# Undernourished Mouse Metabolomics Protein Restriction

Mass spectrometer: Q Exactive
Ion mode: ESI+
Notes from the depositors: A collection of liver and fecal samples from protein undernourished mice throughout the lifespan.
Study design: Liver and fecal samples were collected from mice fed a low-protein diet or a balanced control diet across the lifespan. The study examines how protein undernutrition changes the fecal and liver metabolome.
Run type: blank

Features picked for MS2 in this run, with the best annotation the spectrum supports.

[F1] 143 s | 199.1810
[55.0546:7] [C4H7+]
[55.9347:15]
[69.0701:13] [C5H9+]
[72.0447:10] [C3H6NO+]
[74.0965:100] [C4H12N+]
[83.0854:9] [C6H11+]
[100.0758:24] [C5H10NO+ loss of C6H13N]
[128.9509:20]
[135.9455:9]
[199.1807:38] [C11H23N2O+ (precursor)]
ID: C11H23N2O+; most likely C11H22N2O as [M+H]+. No structure assigned. Confidence 0.92.
Candidates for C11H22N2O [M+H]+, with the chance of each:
- 20% 3-cyclohexyl-1,1-diethylurea, CCN(CC)C(=O)NC1CCCCC1
- 80% other

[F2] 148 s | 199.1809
[55.0545:11] [C4H7+]
[55.9346:17]
[74.0965:100] [C4H12N+]
[83.0855:14] [C6H11+]
[100.0757:30] [C5H10NO+ loss of C6H13N]
[128.9510:37]
[135.9456:13]
[146.9612:18]
[158.9619:11]
[199.1809:33] [C11H23N2O+ (precursor)]
ID: C11H23N2O+; most likely C11H22N2O as [M+H]+. No structure assigned. Class: Organic carbonic acids and derivatives. Confidence 0.91.
Candidates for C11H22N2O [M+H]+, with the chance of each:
- 20% 3-cyclohexyl-1,1-diethylurea, CCN(CC)C(=O)NC1CCCCC1
- 80% other

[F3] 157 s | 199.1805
[55.9347:13]
[69.0698:10] [C5H9+]
[72.0444:11] [C3H6NO+]
[74.0964:100] [C4H12N+]
[83.0853:10] [C6H11+]
[100.0755:26] [C5H10NO+ loss of C6H13N]
[128.9506:16]
[146.9616:10]
[158.9613:8]
[199.1814:29] [C11H23N2O+ (precursor)]
ID: C11H23N2O+; most likely C11H22N2O as [M+H]+. No structure assigned. Class: Organic carbonic acids and derivatives. Confidence 0.92.
Candidates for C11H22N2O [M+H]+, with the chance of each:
- 20% 3-cyclohexyl-1,1-diethylurea, CCN(CC)C(=O)NC1CCCCC1
- 80% other

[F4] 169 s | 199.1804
[55.0543:10] [C4H7+]
[55.9345:15]
[72.0443:11] [C3H6NO+]
[74.0964:100] [C4H12N+]
[83.0853:9] [C6H11+]
[100.0757:25] [C5H10NO+ loss of C6H13N]
[128.9503:27]
[146.9612:9]
[158.9618:8]
[199.1806:36] [C11H23N2O+ (precursor)]
ID: C11H23N2O+; most likely C11H22N2O as [M+H]+. No structure assigned. Class: Organic carbonic acids and derivatives. Confidence 0.91.
Candidates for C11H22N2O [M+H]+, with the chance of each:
- 20% 3-cyclohexyl-1,1-diethylurea, CCN(CC)C(=O)NC1CCCCC1
- 80% other

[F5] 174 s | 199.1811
[55.0546:12] [C4H7+]
[55.9349:15]
[69.0701:12] [C5H9+]
[72.0444:13] [C3H6NO+]
[74.0965:100] [C4H12N+]
[100.0761:33] [C5H10NO+ loss of C6H13N]
[128.9512:31]
[135.9455:13]
[176.9720:12]
[199.1811:37] [C11H23N2O+ (precursor)]
ID: C11H23N2O+; most likely C11H22N2O as [M+H]+. No structure assigned. Class: Organic carbonic acids and derivatives. Confidence 0.95.
Candidates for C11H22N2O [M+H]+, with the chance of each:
- 45% 3-cyclohexyl-1,1-diethylurea, CCN(CC)C(=O)NC1CCCCC1
- 55% other

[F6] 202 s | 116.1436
[70.0653:1]
[72.0809:2] [C4H10N+ loss of C3H8]
[74.0965:43] [C4H12N+ loss of C3H6]
[81.0611:1]
[96.0812:1]
[98.0965:1]
[116.1436:100] [C7H18N+ (precursor)]
ID: C7H18N+; most likely C7H17N as [M+H]+. No structure assigned. Class: Organonitrogen compounds. Confidence 0.96.
Candidates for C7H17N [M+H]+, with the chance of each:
- 10% N,N-diethylpropan-2-amine, CCN(CC)C(C)C
- 6% CCCN(CC)CC
- 84% other

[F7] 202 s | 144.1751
[57.0702:15] [C4H9+ loss of C5H13N]
[84.9598:6]
[85.0287:3]
[88.0397:4]
[88.1121:13] [C5H14N+ loss of C4H8]
[98.0601:6]
[102.1279:29] [C6H16N+ loss of C3H6]
[116.9722:5]
[121.9669:10]
[144.1749:100] [C9H22N+ (precursor)]
ID: C9H22N+; most likely C9H21N as [M+H]+. No structure assigned. Class: Organonitrogen compounds. Confidence 0.98.
Candidates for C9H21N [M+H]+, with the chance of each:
- 47% Tripropylamine, CCCN(CCC)CCC
- 5% N-butyl-N-methylbutan-1-amine, CCCCN(C)CCCC
- 48% other

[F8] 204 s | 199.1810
[72.0444:12] [C3H6NO+]
[74.0965:100] [C4H12N+]
[83.0856:11] [C6H11+]
[100.0758:30] [C5H10NO+ loss of C6H13N]
[106.9919:9]
[128.9513:35]
[135.9452:12]
[146.9614:16]
[158.9616:11]
[199.1800:26] [C11H23N2O+ (precursor)]
ID: C11H23N2O+; most likely C11H22N2O as [M+H]+. No structure assigned. Confidence 0.95.
Candidates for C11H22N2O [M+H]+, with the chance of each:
- 45% 3-cyclohexyl-1,1-diethylurea, CCN(CC)C(=O)NC1CCCCC1
- 55% other

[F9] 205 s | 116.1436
[70.0653:1]
[72.0810:2] [C4H10N+ loss of C3H8]
[74.0965:45] [C4H12N+ loss of C3H6]
[79.0545:1]
[81.0610:1]
[96.0809:1]
[98.0964:1]
[116.1436:100] [C7H18N+ (precursor)]
ID: C7H18N+; most likely C7H17N as [M+H]+. No structure assigned. Class: Organonitrogen compounds. Confidence 0.96.
Candidates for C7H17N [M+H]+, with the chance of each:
- 10% N,N-diethylpropan-2-amine, CCN(CC)C(C)C
- 6% CCCN(CC)CC
- 84% other

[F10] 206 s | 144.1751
[57.0702:17] [C4H9+ loss of C5H13N]
[62.9292:4]
[84.9598:5]
[88.1122:18] [C5H14N+ loss of C4H8]
[98.0603:5]
[100.0759:3]
[102.1280:24] [C6H16N+ loss of C3H6]
[116.9723:6]
[121.9665:9]
[144.1750:100] [C9H22N+ (precursor)]
ID: C9H22N+; most likely C9H21N as [M+H]+. No structure assigned. Class: Organonitrogen compounds. Confidence 0.98.
Candidates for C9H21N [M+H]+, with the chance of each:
- 47% Tripropylamine, CCCN(CCC)CCC
- 5% N-butyl-N-methylbutan-1-amine, CCCCN(C)CCCC
- 48% other

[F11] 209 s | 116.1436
[70.0652:1]
[72.0810:2] [C4H10N+ loss of C3H8]
[74.0965:45] [C4H12N+ loss of C3H6]
[98.0967:1]
[116.1436:100] [C7H18N+ (precursor)]
ID: C7H18N+; most likely C7H17N as [M+H]+. No structure assigned. Class: Organonitrogen compounds. Confidence 0.96.
Candidates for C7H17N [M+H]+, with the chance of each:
- 10% N,N-diethylpropan-2-amine, CCN(CC)C(C)C
- 6% CCCN(CC)CC
- 84% other

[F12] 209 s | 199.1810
[55.9346:31]
[58.0655:32] [C3H8N+]
[72.9374:12]
[74.0965:100] [C4H12N+]
[81.0702:17] [C6H9+]
[100.0760:29] [C5H10NO+ loss of C6H13N]
[128.9510:59]
[135.9459:13]
[146.9617:30]
[199.1810:37] [C11H23N2O+ (precursor)]
ID: C11H23N2O+; most likely C11H22N2O as [M+H]+. No structure assigned. Class: Organic carbonic acids and derivatives. Confidence 0.93.
Candidates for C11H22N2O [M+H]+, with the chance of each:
- 31% 3-cyclohexyl-1,1-diethylurea, CCN(CC)C(=O)NC1CCCCC1
- 69% other

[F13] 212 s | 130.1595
[57.0702:6] [C4H9+ loss of C4H11N]
[74.0237:4]
[74.0965:9] [C4H12N+ loss of C4H8]
[77.9989:4]
[86.0965:2]
[87.0042:14]
[88.1122:56] [C5H14N+ loss of C3H6]
[89.9400:2]
[113.9640:2]
[130.1593:100] [C8H20N+ (precursor)]
ID: Composition C8H20N+; not identified further. Class: Organonitrogen compounds. Confidence 1.00.

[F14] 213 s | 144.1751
[57.0702:17] [C4H9+ loss of C5H13N]
[62.9292:5]
[84.9599:8]
[88.1122:25] [C5H14N+ loss of C4H8]
[98.0603:9]
[98.0968:4]
[102.1279:15] [C6H16N+ loss of C3H6]
[116.9722:6]
[121.9663:16]
[144.1750:100] [C9H22N+ (precursor)]
ID: C9H22N+; most likely C9H21N as [M+H]+. No structure assigned. Confidence 0.98.
Candidates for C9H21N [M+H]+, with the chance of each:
- 47% Tripropylamine, CCCN(CCC)CCC
- 5% N-butyl-N-methylbutan-1-amine, CCCCN(C)CCCC
- 48% other

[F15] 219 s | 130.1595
[57.0702:6] [C4H9+ loss of C4H11N]
[74.0237:4]
[74.0965:9] [C4H12N+ loss of C4H8]
[77.9988:3]
[84.0444:2]
[84.0809:2]
[87.0042:13]
[88.1122:52] [C5H14N+ loss of C3H6]
[113.9640:3]
[130.1593:100] [C8H20N+ (precursor)]
ID: Composition C8H20N+; not identified further. Class: Organonitrogen compounds. Confidence 1.00.

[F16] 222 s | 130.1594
[57.0702:8] [C4H9+ loss of C4H11N]
[74.0237:4]
[74.0965:10] [C4H12N+ loss of C4H8]
[77.9989:4]
[86.0966:1]
[87.0042:11]
[88.1122:48] [C5H14N+ loss of C3H6]
[89.9400:1]
[113.9639:2]
[130.1593:100] [C8H20N+ (precursor)]
ID: Composition C8H20N+; not identified further. Class: Organonitrogen compounds. Confidence 1.00.

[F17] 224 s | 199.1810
[55.9347:13]
[72.0445:10] [C3H6NO+]
[74.0966:100] [C4H12N+]
[83.0859:8] [C6H11+]
[100.0758:36] [C5H10NO+ loss of C6H13N]
[128.9507:33]
[135.9452:8]
[146.9612:13]
[176.9726:9]
[199.1809:30] [C11H23N2O+ (precursor)]
ID: C11H23N2O+; most likely C11H22N2O as [M+H]+. No structure assigned. Class: Organic carbonic acids and derivatives. Confidence 0.92.
Candidates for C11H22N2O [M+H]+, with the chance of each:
- 20% 3-cyclohexyl-1,1-diethylurea, CCN(CC)C(=O)NC1CCCCC1
- 80% other

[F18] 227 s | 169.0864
[69.0335:8] [C4H5O+]
[79.0543:8] [C6H7+ loss of C3H6O3]
[81.0701:54] [C6H9+ loss of C3H4O3]
[109.0650:100] [C7H9O+ loss of C2H4O2]
[111.0444:34] [C6H7O2+ loss of C3H6O]
[123.0806:51] [C8H11O+ loss of CH2O2]
[127.0751:15] [C7H11O2+ loss of C2H2O]
[137.0125:6]
[141.1397:9]
[169.0864:15] [C9H13O3+ (precursor)]
ID: Composition C9H13O3+; not identified further. Confidence 1.00.

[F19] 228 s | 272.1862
[58.0655:100] [C3H8N+]
[67.0546:3]
[81.0701:12] [C6H9+]
[84.0810:10] [C5H10N+]
[115.0395:6] [C5H7O3+]
[123.1172:26] [C9H15+]
[232.2609:4]
[272.1862:87] [C14H26NO4+ (precursor)]
ID: C14H26NO4+; most likely C14H25NO4 as [M+H]+. No structure assigned. Confidence 0.97.
Candidates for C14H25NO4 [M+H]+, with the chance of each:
- 25% COC(=O)CCC(=O)OC1CC(C)(C)NC(C)(C)C1
- 23% CC1(C)CC(OC(=O)CCCC(=O)O)CC(C)(C)N1
- 4% CC(CC(=O)OC1CC(C)(C)NC(C)(C)C1)C(=O)O
- 48% other

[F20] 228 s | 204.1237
[81.0700:31] [C6H9+]
[95.0858:7] [C7H11+]
[99.0804:7] [C6H11O+]
[109.0650:100] [C7H9O+ loss of C2H9NO3]
[111.0443:13] [C6H7O2+ loss of C3H11NO2]
[123.0806:28] [C8H11O+ loss of CH7NO3]
[127.0754:10] [C7H11O2+ loss of C2H7NO2]
[141.0912:9] [C8H13O2+ loss of CH5NO2]
[169.0865:75] [C9H13O3+ loss of H2O + NH3]
[187.0963:8] [C9H15O4+ loss of NH3]
ID: Composition C9H18NO4+; not identified further. Class: Lactones. Confidence 1.00.

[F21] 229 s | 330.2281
[63.0000:5]
[76.0759:10] [C3H10NO+]
[81.0699:16] [C6H9+]
[84.0809:19] [C5H10N+]
[115.0390:7] [C5H7O3+]
[116.1072:100] [C6H14NO+]
[123.1169:21] [C9H15+]
[330.2278:51] [C17H32NO5+ (precursor)]
ID: C17H32NO5+; most likely C17H31NO5 as [M+H]+. No structure assigned. Confidence 0.96.
Candidates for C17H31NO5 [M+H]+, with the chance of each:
- 9% COCCN1C(C)(C)CC(OC(=O)CCCC(=O)O)CC1(C)C (in silico)
- 6% COCCN1C(C)(C)CC(OC(=O)CCC(=O)OC)CC1(C)C (in silico)
- 85% other

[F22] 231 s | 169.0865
[69.0337:12] [C4H5O+]
[79.0541:9] [C6H7+ loss of C3H6O3]
[81.0700:54] [C6H9+ loss of C3H4O3]
[99.0805:10] [C6H11O+ loss of C3H2O2]
[109.0650:100] [C7H9O+ loss of C2H4O2]
[111.0443:44] [C6H7O2+ loss of C3H6O]
[123.0807:60] [C8H11O+ loss of CH2O2]
[127.0755:23] [C7H11O2+ loss of C2H2O]
[151.0755:11] [C9H11O2+ loss of H2O]
[169.0864:27] [C9H13O3+ (precursor)]
ID: Composition C9H13O3+; not identified further. Confidence 1.00.

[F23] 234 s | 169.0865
[69.0337:13] [C4H5O+]
[79.0541:13] [C6H7+ loss of C3H6O3]
[81.0700:48] [C6H9+ loss of C3H4O3]
[109.0651:100] [C7H9O+ loss of C2H4O2]
[111.0444:47] [C6H7O2+ loss of C3H6O]
[123.0808:54] [C8H11O+ loss of CH2O2]
[127.0758:22] [C7H11O2+ loss of C2H2O]
[141.1386:11]
[151.0759:10] [C9H11O2+ loss of H2O]
[169.0864:19] [C9H13O3+ (precursor)]
ID: Composition C9H13O3+; not identified further. Confidence 1.00.

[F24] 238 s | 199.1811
[55.9348:22]
[72.9374:7]
[74.0966:100] [C4H12N+]
[83.0858:7] [C6H11+]
[100.0757:25] [C5H10NO+ loss of C6H13N]
[128.9510:42]
[135.9459:9]
[146.9615:12]
[158.9619:8]
[199.1808:31] [C11H23N2O+ (precursor)]
ID: C11H23N2O+; most likely C11H22N2O as [M+H]+. No structure assigned. Confidence 0.96.

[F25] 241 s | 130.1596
[57.0702:5] [C4H9+ loss of C4H11N]
[74.0238:6]
[74.0966:8] [C4H12N+ loss of C4H8]
[77.9989:3]
[84.0810:2]
[86.0966:2]
[87.0042:13]
[88.1123:50] [C5H14N+ loss of C3H6]
[113.9639:3]
[130.1594:100] [C8H20N+ (precursor)]
ID: Composition C8H20N+; not identified further. Confidence 1.00.

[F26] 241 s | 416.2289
[81.0700:30] [C6H9+]
[84.0808:25] [C5H10N+]
[99.0442:33] [C5H7O2+]
[102.0915:19] [C5H12NO+]
[123.1171:55] [C9H15+]
[145.0499:35] [C6H9O4+]
[159.0659:24] [C7H11O4+]
[202.1080:53] [C9H16NO4+]
[216.1237:62] [C10H18NO4+]
[416.2279:100] [C20H34NO8+ (precursor)]
ID: C20H34NO8+; most likely C20H33NO8 as [M+H]+. No structure assigned. Confidence 0.93.

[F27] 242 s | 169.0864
[69.0336:11] [C4H5O+]
[79.0544:9] [C6H7+ loss of C3H6O3]
[81.0699:42] [C6H9+ loss of C3H4O3]
[95.0857:6] [C7H11+ loss of C2H2O3]
[109.0650:100] [C7H9O+ loss of C2H4O2]
[111.0443:39] [C6H7O2+ loss of C3H6O]
[123.0808:42] [C8H11O+ loss of CH2O2]
[127.0756:14] [C7H11O2+ loss of C2H2O]
[141.1392:6]
[169.0862:19] [C9H13O3+ (precursor)]
ID: C9H13O3+; most likely C9H12O3 as [M+H]+. No structure assigned. Confidence 0.96.
Candidates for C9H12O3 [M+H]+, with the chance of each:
- 40% 3-methyl-2-(3-oxobutyl)-2H-furan-5-one, CC(=O)CCC1OC(=O)C=C1C
- 10% 3,5-dimethyl-5-(2-oxopropyl)furan-2-one, CC(=O)CC1(C)C=C(C)C(=O)O1
- 5% CC(=O)CCC1=C(C)COC1=O (in silico)
- 45% other

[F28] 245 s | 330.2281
[76.0758:7] [C3H10NO+]
[81.0700:21] [C6H9+]
[84.0809:19] [C5H10N+]
[95.0854:3]
[115.0391:8] [C5H7O3+]
[116.1072:100] [C6H14NO+]
[123.1168:18] [C9H15+]
[142.1228:5] [C8H16NO+]
[266.7452:3]
[330.2274:46] [C17H32NO5+ (precursor)]
ID: C17H32NO5+; most likely C17H31NO5 as [M+H]+. No structure assigned. Class: Fatty Acyls. Confidence 0.96.
Candidates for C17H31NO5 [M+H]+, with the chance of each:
- 9% COCCN1C(C)(C)CC(OC(=O)CCCC(=O)O)CC1(C)C (in silico)
- 6% COCCN1C(C)(C)CC(OC(=O)CCC(=O)OC)CC1(C)C (in silico)
- 85% other

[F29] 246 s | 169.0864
[69.0336:17] [C4H5O+]
[79.0543:13] [C6H7+ loss of C3H6O3]
[81.0700:56] [C6H9+ loss of C3H4O3]
[99.0807:8] [C6H11O+ loss of C3H2O2]
[109.0650:100] [C7H9O+ loss of C2H4O2]
[111.0443:45] [C6H7O2+ loss of C3H6O]
[123.0808:47] [C8H11O+ loss of CH2O2]
[127.0757:23] [C7H11O2+ loss of C2H2O]
[151.0753:9] [C9H11O2+ loss of H2O]
[169.0862:16] [C9H13O3+ (precursor)]
ID: C9H13O3+; most likely C9H12O3 as [M+H]+. No structure assigned. Confidence 0.96.
Candidates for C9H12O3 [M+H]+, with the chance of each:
- 40% 3-methyl-2-(3-oxobutyl)-2H-furan-5-one, CC(=O)CCC1OC(=O)C=C1C
- 10% 3,5-dimethyl-5-(2-oxopropyl)furan-2-one, CC(=O)CC1(C)C=C(C)C(=O)O1
- 5% CC(=O)CCC1=C(C)COC1=O (in silico)
- 45% other

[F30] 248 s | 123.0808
[81.0700:9] [C6H9+ loss of C2H2O]
[95.0493:6] [C6H7O+ loss of C2H4]
[95.0856:8] [C7H11+ loss of CO]
[123.0807:100] [C8H11O+ (precursor)]
ID: C8H11O+; most likely C8H10O as [M+H]+. No structure assigned. Confidence 0.91.
Candidates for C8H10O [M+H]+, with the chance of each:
- 15% bicyclo[4.2.0]oct-2-en-7-one, O=C1CC2C=CCCC12
- 8% 3,3a,4,5-tetrahydro-1H-pentalen-2-one, O=C1CC2=CCCC2C1
- 6% octa-1,3,6-trien-1-one, CC=CCC=CC=C=O
- 71% other

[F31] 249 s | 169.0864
[69.0337:11] [C4H5O+]
[79.0543:12] [C6H7+ loss of C3H6O3]
[81.0700:44] [C6H9+ loss of C3H4O3]
[95.0855:7] [C7H11+ loss of C2H2O3]
[109.0649:100] [C7H9O+ loss of C2H4O2]
[111.0442:43] [C6H7O2+ loss of C3H6O]
[123.0808:50] [C8H11O+ loss of CH2O2]
[127.0754:21] [C7H11O2+ loss of C2H2O]
[151.0756:8] [C9H11O2+ loss of H2O]
[169.0867:23] [C9H13O3+ (precursor)]
ID: C9H13O3+; most likely C9H12O3 as [M+H]+. No structure assigned. Confidence 0.96.
Candidates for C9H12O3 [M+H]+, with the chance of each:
- 40% 3-methyl-2-(3-oxobutyl)-2H-furan-5-one, CC(=O)CCC1OC(=O)C=C1C
- 10% 3,5-dimethyl-5-(2-oxopropyl)furan-2-one, CC(=O)CC1(C)C=C(C)C(=O)O1
- 5% CC(=O)CCC1=C(C)COC1=O (in silico)
- 45% other

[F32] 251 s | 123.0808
[51.8990:3]
[67.0544:4] [C5H7+ loss of C3H4O]
[72.0399:3]
[79.0544:3] [C6H7+ loss of C2H4O]
[81.0700:7] [C6H9+ loss of C2H2O]
[95.0494:8] [C6H7O+ loss of C2H4]
[110.8803:3]
[112.0399:4]
[116.8651:3]
[123.0807:100] [C8H11O+ (precursor)]
ID: Composition C8H11O+; not identified further. Confidence 0.97.
Candidates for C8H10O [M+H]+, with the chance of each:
- 10% 5-methylbicyclo[3.2.0]hept-3-en-2-one, CC12C=CC(=O)C1CC2
- 8% 1-ethynyl-7-oxabicyclo[2.2.1]heptane, C#CC12CCC(CC1)O2
- 8% bicyclo[4.2.0]oct-2-en-7-one, O=C1CC2C=CCCC12
- 74% other

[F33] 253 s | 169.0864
[79.0543:11] [C6H7+ loss of C3H6O3]
[81.0700:61] [C6H9+ loss of C3H4O3]
[95.0858:10] [C7H11+ loss of C2H2O3]
[98.0967:8]
[109.0650:100] [C7H9O+ loss of C2H4O2]
[111.0443:38] [C6H7O2+ loss of C3H6O]
[123.0808:49] [C8H11O+ loss of CH2O2]
[127.0755:17] [C7H11O2+ loss of C2H2O]
[151.0754:14] [C9H11O2+ loss of H2O]
[169.0867:17] [C9H13O3+ (precursor)]
ID: C9H13O3+; most likely C9H12O3 as [M+H]+. No structure assigned. Confidence 0.95.
Candidates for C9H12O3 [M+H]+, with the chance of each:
- 40% 3-methyl-2-(3-oxobutyl)-2H-furan-5-one, CC(=O)CCC1OC(=O)C=C1C
- 10% 3,5-dimethyl-5-(2-oxopropyl)furan-2-one, CC(=O)CC1(C)C=C(C)C(=O)O1
- 5% CC(=O)CCC1=C(C)COC1=O (in silico)
- 45% other

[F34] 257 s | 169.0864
[79.0544:7] [C6H7+ loss of C3H6O3]
[79.9211:4]
[81.0700:65] [C6H9+ loss of C3H4O3]
[95.0857:7] [C7H11+ loss of C2H2O3]
[109.0650:100] [C7H9O+ loss of C2H4O2]
[111.0441:19] [C6H7O2+ loss of C3H6O]
[123.0806:38] [C8H11O+ loss of CH2O2]
[127.0752:10] [C7H11O2+ loss of C2H2O]
[141.1382:5]
[169.0863:7] [C9H13O3+ (precursor)]
ID: C9H13O3+; most likely C9H12O3 as [M+H]+. No structure assigned. Confidence 0.82.
Candidates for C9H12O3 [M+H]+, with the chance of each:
- 27% 3-methyl-2-(3-oxobutyl)-2H-furan-5-one, CC(=O)CCC1OC(=O)C=C1C
- 14% 3,5-dimethyl-5-(2-oxopropyl)furan-2-one, CC(=O)CC1(C)C=C(C)C(=O)O1
- 5% CC(=O)CCC1=C(C)COC1=O (in silico)
- 54% other

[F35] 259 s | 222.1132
[58.0654:53] [C3H8N+]
[59.0731:7]
[91.0544:33] [C7H7+]
[118.0415:12]
[119.0492:36] [C8H7O+]
[135.0442:27] [C8H7O2+ loss of C4H9NO]
[141.0482:7]
[163.0394:14] [C9H7O3+ loss of C3H9N]
[178.1232:30] [C11H16NO+ loss of CO2]
[222.1127:100] [C12H16NO3+ (precursor)]
ID: Composition C12H16NO3+; not identified further. Confidence 1.00.

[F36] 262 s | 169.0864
[67.0546:5] [C5H7+]
[69.1005:4]
[79.0545:12] [C6H7+ loss of C3H6O3]
[81.0700:51] [C6H9+ loss of C3H4O3]
[100.9199:4]
[109.0651:100] [C7H9O+ loss of C2H4O2]
[111.0442:17] [C6H7O2+ loss of C3H6O]
[123.0807:39] [C8H11O+ loss of CH2O2]
[141.1387:5]
[169.0867:9] [C9H13O3+ (precursor)]
ID: C9H13O3+; most likely C9H12O3 as [M+H]+. No structure assigned. Confidence 0.94.
Candidates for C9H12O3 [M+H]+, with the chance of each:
- 40% 3-methyl-2-(3-oxobutyl)-2H-furan-5-one, CC(=O)CCC1OC(=O)C=C1C
- 10% 3,5-dimethyl-5-(2-oxopropyl)furan-2-one, CC(=O)CC1(C)C=C(C)C(=O)O1
- 5% CC(=O)CCC1=C(C)COC1=O (in silico)
- 45% other

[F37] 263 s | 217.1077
[55.0546:25] [C4H7+]
[83.0491:56] [C5H7O+]
[89.0598:21] [C4H9O2+]
[101.0601:30] [C5H9O2+]
[111.0442:89] [C6H7O2+]
[113.0600:9] [C6H9O2+]
[129.0549:19] [C6H9O3+ loss of C4H8O2]
[155.0706:100] [C8H11O3+ loss of C2H6O2]
[173.0812:84] [C8H13O4+ loss of C2H4O]
[217.1073:87] [C10H17O5+ (precursor)]
ID: Composition C10H17O5+; not identified further. Confidence 0.99.

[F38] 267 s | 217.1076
[55.0546:31] [C4H7+]
[83.0492:50] [C5H7O+]
[89.0598:19] [C4H9O2+]
[101.0599:25] [C5H9O2+]
[111.0442:100] [C6H7O2+]
[127.0755:10] [C7H11O2+ loss of C3H6O3]
[129.0548:17] [C6H9O3+ loss of C4H8O2]
[155.0705:100] [C8H11O3+ loss of C2H6O2]
[173.0811:96] [C8H13O4+ loss of C2H4O]
[217.1073:95] [C10H17O5+ (precursor)]
ID: Composition C10H17O5+; not identified further. Confidence 0.99.
